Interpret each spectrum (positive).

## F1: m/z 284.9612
124.9998 ... 111
160.9764 ... 145
186.9919 ... 241
222.9684 ... 999
223.9718 ... 34
248.9842 ... 24 = C6H12Cl2O4P+ (HCl lost)
Interpretation: Putatively Tris(2-chloroethyl) phosphate (C6H12Cl3O4P, [M+H]+): O=P(OCCCl)(OCCCl)OCCCl. It comes off at 0.1 min.

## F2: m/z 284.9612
124.9998 ... 107
160.9764 ... 130
186.9920 ... 254
222.9685 ... 999
223.9718 ... 32
248.9843 ... 23 = C6H12Cl2O4P+ (HCl lost)
Interpretation: C6H12Cl3O4P, seen as [M+H]+. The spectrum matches Tris(2-chloroethyl) phosphate, O=P(OCCCl)(OCCCl)OCCCl (MSI level 2). It comes off at 0.5 min.

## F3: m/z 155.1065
67.0542 ... 129 = C5H7+ (C4H8O2 lost)
67.8994 ... 52
83.0603 ... 74
84.0106 ... 54
95.0857 ... 91 = C7H11+ (C2H4O2 lost)
98.9749 ... 56
107.9206 ... 58
109.1011 ... 999 = C8H13+ (CH2O2 lost)
111.0803 ... 134 = C7H11O+ (C2H4O lost)
119.0854 ... 350 = C9H11+ (2 H2O lost)
125.0961 ... 73 = C8H13O+ (CH2O lost)
137.0052 ... 50
137.0960 ... 877 = C9H13O+ (H2O lost)
147.1550 ... 49
Interpretation: Composition C9H15O2+; not identified further. It comes off at 0.7 min.

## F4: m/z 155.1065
51.9388 ... 46
67.0543 ... 132 = C5H7+ (C4H8O2 lost)
68.0213 ... 49
72.9955 ... 60
83.0602 ... 54
92.9226 ... 53
95.0855 ... 107 = C7H11+ (C2H4O2 lost)
98.0420 ... 53
101.1079 ... 48
103.9203 ... 59
107.8896 ... 44
109.1011 ... 999 = C8H13+ (CH2O2 lost)
111.0803 ... 67 = C7H11O+ (C2H4O lost)
119.0854 ... 316 = C9H11+ (2 H2O lost)
137.0960 ... 840 = C9H13O+ (H2O lost)
137.1173 ... 48
Interpretation: Composition C9H15O2+; not identified further. It comes off at 2.9 min.

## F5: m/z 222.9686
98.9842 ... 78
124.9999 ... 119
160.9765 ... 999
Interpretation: Composition C4H10Cl2O4P+; not identified further. May be an in-source fragment. It comes off at 10.7 min.

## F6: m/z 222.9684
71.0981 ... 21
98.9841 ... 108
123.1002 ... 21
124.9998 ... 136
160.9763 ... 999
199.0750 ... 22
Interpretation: Composition C4H10Cl2O4P+; not identified further. May be an in-source fragment. It comes off at 12.2 min.

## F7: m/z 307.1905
109.0650 ... 27
109.1011 ... 231 = C8H13+
119.0854 ... 24
137.0595 ... 67 = C8H9O2+
147.9634 ... 20
153.1385 ... 26
179.1073 ... 31
195.1013 ... 84 = C11H15O3+
195.1225 ... 38
199.0751 ... 22
233.1175 ... 37
251.9561 ... 23
256.0912 ... 25
256.1958 ... 25
256.2090 ... 25
264.3039 ... 24
271.1686 ... 149 = C18H23O2+ (2 H2O lost)
289.1791 ... 999 = C18H25O3+ (H2O lost)
292.8760 ... 20
293.0515 ... 25
293.8919 ... 22
Interpretation: Ion C18H27O4+, likely [M+H]+ of C18H26O4; structure open. It comes off at 12.3 min.

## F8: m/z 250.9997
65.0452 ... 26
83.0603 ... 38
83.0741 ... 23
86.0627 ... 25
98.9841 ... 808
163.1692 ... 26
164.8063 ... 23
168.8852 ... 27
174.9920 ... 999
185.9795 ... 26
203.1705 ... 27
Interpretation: Composition C6H14Cl2O4P+; not identified further. May be an in-source fragment. It comes off at 18.5 min.

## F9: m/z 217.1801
69.0698 ... 65 = C5H9+
111.1168 ... 588 = C8H15+
129.1274 ... 471 = C8H17O+ (C4H8O2 lost)
155.0701 ... 24
173.0812 ... 21
199.1690 ... 999 = C12H23O2+ (H2O lost)
Interpretation: Ion C12H25O3+, likely [M+H]+ of C12H24O3; structure open. It comes off at 18.9 min.
Possible structures for C12H24O3 [M+H]+ (probability): 0.10 CC(C)C(=O)OCC(C)(C)C(O)C(C)C | 0.03 3-hydroxy-2,4,4-trimethylpentyl 2-methylpropanoate, CC(C)C(=O)OCC(C)C(O)C(C)(C)C | 0.87 something else

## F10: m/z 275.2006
133.1014 ... 93 = C10H13+
145.1011 ... 66 = C11H13+
147.1169 ... 100 = C11H15+
157.1010 ... 83 = C12H13+
159.1167 ... 359 = C12H15+
161.1325 ... 115 = C12H17+
169.1013 ... 61
171.1167 ... 157 = C13H15+
173.1323 ... 999 = C13H17+
175.1109 ... 59 = C12H15O+
175.1476 ... 75 = C13H19+
183.1167 ... 210
187.1114 ... 46 = C13H15O+ (C5H12O lost)
197.1324 ... 180 = C15H17+ (C3H10O2 lost)
198.9302 ... 44
201.1270 ... 85 = C14H17O+ (C4H10O lost)
211.1484 ... 77 = C16H19+ (C2H8O2 lost)
212.2337 ... 44
215.1428 ... 62 = C15H19O+ (C3H8O lost)
219.1382 ... 67 = C14H19O2+ (C4H8 lost)
229.1580 ... 147 = C16H21O+ (C2H6O lost)
229.1944 ... 97 = C17H25+ (CH2O2 lost)
233.1541 ... 86 = C15H21O2+ (C3H6 lost)
238.0094 ... 44
239.1791 ... 906 = C18H23+ (2 H2O lost)
256.1387 ... 66
256.2180 ... 51
257.1896 ... 965 = C18H25O+ (H2O lost)
Interpretation: Composition C18H27O2+; not identified further. It comes off at 20.5 min.

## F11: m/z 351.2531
147.1169 ... 26
159.1169 ... 27
161.1323 ... 182 = C12H17+
163.1477 ... 25
173.1320 ... 26
175.1479 ... 107 = C13H19+
217.1951 ... 25
231.2105 ... 71 = C17H27+
241.1946 ... 403 = C18H25+
259.2052 ... 999 = C18H27O+ (C3H8O3 lost)
260.2085 ... 30
277.2158 ... 47 = C18H29O2+ (C3H6O2 lost)
333.2416 ... 231 = C21H33O3+ (H2O lost)
Interpretation: Composition C21H35O4+; not identified further. It comes off at 20.6 min.

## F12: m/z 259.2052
78.8944 ... 23
85.0724 ... 20
88.9395 ... 23
93.9469 ... 21
111.0893 ... 21
133.1010 ... 29
145.1011 ... 25
147.1166 ... 68 = C11H15+
159.1169 ... 52 = C12H15+
161.1323 ... 278 = C12H17+ (C6H10O lost)
171.1164 ... 59 = C13H15+ (C5H12O lost)
173.1325 ... 82 = C13H17+ (C5H10O lost)
175.1479 ... 236 = C13H19+ (C5H8O lost)
185.1322 ... 75 = C14H17+ (C4H10O lost)
187.1480 ... 33
189.1270 ... 38
192.8101 ... 21
199.0778 ... 34
199.1479 ... 55 = C15H19+ (C3H8O lost)
231.2104 ... 177 = C17H27+ (CO lost)
241.1947 ... 999 = C18H25+ (H2O lost)
251.9584 ... 28
256.0337 ... 23
256.1762 ... 39
256.2380 ... 28
Interpretation: Composition C18H27O+; not identified further. May be an in-source fragment. Possibly an in-source product of F11. It comes off at 20.6 min.

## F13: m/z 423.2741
161.1327 ... 37
175.1486 ... 24
241.1951 ... 121 = C18H25+
259.2057 ... 310 = C18H27O+
277.2163 ... 59 = C18H29O2+
391.2843 ... 61
405.2633 ... 999 = C24H37O5+ (H2O lost)
Interpretation: Ion formula probably C24H39O6+. It comes off at 21.1 min.

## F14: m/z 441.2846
161.1326 ... 93 = C12H17+
175.1476 ... 57 = C13H19+
203.2499 ... 24
231.2109 ... 50 = C17H27+
241.1947 ... 217 = C18H25+
256.1434 ... 34
256.2520 ... 22
259.2053 ... 660 = C18H27O+
277.1804 ... 23
277.2161 ... 191 = C18H29O2+
292.9854 ... 21
297.2577 ... 25
318.2864 ... 24
329.0734 ... 24
391.2843 ... 141
405.2627 ... 569 = C24H37O5+ (2 H2O lost)
415.3852 ... 23
423.2734 ... 999 = C24H39O6+ (H2O lost)
Interpretation: Composition C24H41O7+; not identified further. Likely class: Fatty Acyls. It comes off at 21.2 min.

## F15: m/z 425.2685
155.1510 ... 45
179.1071 ... 233 = C11H15O2+
181.1010 ... 57 = C14H13+
199.1123 ... 184 = C14H15O+
202.1564 ... 53
209.1339 ... 92
211.1484 ... 190 = C16H19+
216.9451 ... 44
223.1159 ... 46
227.1436 ... 82 = C16H19O+
229.1587 ... 112 = C16H21O+
237.1278 ... 158 = C17H17O+
239.1233 ... 45
251.1431 ... 146 = C18H19O+
251.9458 ... 59
253.1600 ... 142
255.1380 ... 281 = C17H19O2+
256.1035 ... 62
292.7090 ... 50
298.7640 ... 48
322.9970 ... 47
333.1861 ... 60
347.9487 ... 56
389.2484 ... 149 = C27H33O2+ (2 H2O lost)
391.2843 ... 305
406.4658 ... 49
407.2585 ... 999 = C27H35O3+ (H2O lost)
416.0444 ... 47
Interpretation: Composition C27H37O4+; not identified further. It comes off at 21.5 min.

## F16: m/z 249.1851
70.0968 ... 21
122.8892 ... 22
133.1011 ... 36
150.0676 ... 52
160.1245 ... 29
161.0959 ... 999 = C11H13O+ (C5H12O lost)
168.0038 ... 22
173.8296 ... 22
175.1115 ... 98 = C12H15O+ (C4H10O lost)
176.1193 ... 788 = C12H16O+•
184.9023 ... 20
193.1221 ... 180 = C12H17O2+ (C4H8 lost)
194.8077 ... 20
221.0550 ... 22
231.1838 ... 21
Interpretation: Composition C16H25O2+; not identified further. It comes off at 22.6 min.

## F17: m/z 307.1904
83.9172 ... 23
85.1010 ... 34
90.0307 ... 22
148.9827 ... 21
149.0232 ... 999 = C8H5O3+
167.0337 ... 279 = C8H7O4+
256.1320 ... 25
275.2336 ... 22
289.1809 ... 30
292.8049 ... 22
Interpretation: Ion C18H27O4+, likely [M+H]+ of C18H26O4; structure open. Likely class: Benzene and substituted derivatives. It comes off at 25.5 min.

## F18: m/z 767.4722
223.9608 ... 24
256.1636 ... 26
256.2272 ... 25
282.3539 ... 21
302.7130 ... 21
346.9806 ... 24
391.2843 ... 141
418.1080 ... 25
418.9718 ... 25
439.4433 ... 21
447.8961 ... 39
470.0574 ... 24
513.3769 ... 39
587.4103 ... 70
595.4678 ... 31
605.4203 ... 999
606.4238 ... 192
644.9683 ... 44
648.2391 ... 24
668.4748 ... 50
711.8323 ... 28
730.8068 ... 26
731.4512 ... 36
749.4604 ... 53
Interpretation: Unknown. It comes off at 25.6 min.

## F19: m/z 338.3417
89.8620 ... 27
100.0448 ... 25
104.9740 ... 25
135.1165 ... 24
177.1633 ... 28
191.1790 ... 48
195.0129 ... 25
199.0636 ... 30
201.9389 ... 27
205.0960 ... 23
214.1215 ... 23
222.1342 ... 31
226.2159 ... 35
234.2961 ... 23
240.2323 ... 68 = C15H30NO+ (C7H14 lost)
247.2411 ... 116
251.9397 ... 31
254.2462 ... 43
256.1632 ... 28
265.2519 ... 278 = C18H33O+ (C4H11N lost)
268.2628 ... 51 = C17H34NO+ (C5H10 lost)
282.2789 ... 38
293.1059 ... 23
303.3039 ... 621 = C22H39+ (H2O + NH3 lost)
304.3081 ... 66
307.2715 ... 26
321.3144 ... 999 = C22H41O+ (NH3 lost)
322.3178 ... 101
Interpretation: Composition C22H44NO+; not identified further. It comes off at 26.7 min.

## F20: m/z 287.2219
69.0699 ... 21
111.1168 ... 244 = C8H15+
124.9997 ... 28
160.9763 ... 27
186.9918 ... 46
199.1688 ... 999 = C12H23O2+ (C4H8O2 lost)
222.9684 ... 78
224.9655 ... 148
245.1743 ... 40 = C13H25O4+ (C3H6 lost)
Interpretation: Ion C16H31O4+, likely [M+H]+ of C16H30O4; structure open. It comes off at 26.9 min.
Possible structures for C16H30O4 [M+H]+ (probability): 0.19 2,2,4-Trimethyl-1,3-pentadienol diisobutyrate, CC(C)C(=O)OCC(C)(C)C(OC(=O)C(C)C)C(C)C | 0.04 CCCOC(=O)C(C)(C)CCC(C)(C)C(=O)OCCC (in silico) | 0.03 dipropyl 2-(2-methylpropyl)-2-propan-2-ylpropanedioate, CCCOC(=O)C(CC(C)C)(C(=O)OCCC)C(C)C | 0.74 something else

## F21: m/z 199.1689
55.0541 ... 37
69.0699 ... 495 = C5H9+
75.8753 ... 27
83.0601 ... 31
110.0819 ... 32
111.0648 ... 25
111.1168 ... 999 = C8H15+ (C4H8O2 lost)
132.0833 ... 28
138.1024 ... 28
173.8605 ... 27
173.9042 ... 31
177.0063 ... 31
187.1870 ... 27
Interpretation: Composition C12H23O2+; not identified further. It comes off at 27.2 min.

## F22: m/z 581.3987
207.1165 ... 87 = C16H15+
209.1322 ... 110 = C16H17+
211.1476 ... 74 = C16H19+
221.1320 ... 93 = C17H17+
235.1479 ... 75 = C18H19+
251.1792 ... 109 = C19H23+
261.1637 ... 82 = C20H21+
263.1790 ... 191 = C20H23+
265.1947 ... 93 = C20H25+
275.1792 ... 101 = C21H23+
277.1945 ... 135 = C21H25+
289.1948 ... 78 = C22H25+
299.1792 ... 80 = C23H23+
329.2254 ... 127 = C25H29+
355.2415 ... 538 = C27H31+
383.2724 ... 241 = C29H35+
385.2885 ... 77 = C29H37+
393.2575 ... 119 = C30H33+
395.2571 ... 117 = C26H35O3+
411.2675 ... 749 = C30H35O+
425.2831 ... 188 = C31H37O+
427.2984 ... 81 = C31H39O+
489.3353 ... 217 = C33H45O3+ (C7H8 lost)
507.3250 ... 115 = C36H43O2+ (C4H10O lost)
525.3354 ... 449 = C36H45O3+ (C4H8 lost)
539.3511 ... 151 = C37H47O3+ (C3H6 lost)
545.3762 ... 87 = C40H49O+ (2 H2O lost)
563.3869 ... 999 = C40H51O2+ (H2O lost)
Interpretation: Composition C40H53O3+; not identified further. It comes off at 29.7 min.

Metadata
Organism: Laminaria hyperborea
Acquired on: LTQ Orbitrap
Preparation in this study: Cultures with HP-20 resin, cells and resin extracted with ethyl acetate, dissolved in methanol at 1 mg/mL; ACE C18 column, water/acetonitrile with 0.1% formic acid gradient, LTQ Orbitrap, positive ESI, data-dependent MS/MS.
Study design: Comparative untargeted metabolomics of ethyl acetate extracts from seven seaweeds and many microalgal strains from a culture collection, to explore chemical diversity across algal groups. A second analysis compares strains within genera, including four Dunaliella tertiolecta strains from different environments.
Extract: ethyl acetate
Material: seaweed tissue extract
Dataset: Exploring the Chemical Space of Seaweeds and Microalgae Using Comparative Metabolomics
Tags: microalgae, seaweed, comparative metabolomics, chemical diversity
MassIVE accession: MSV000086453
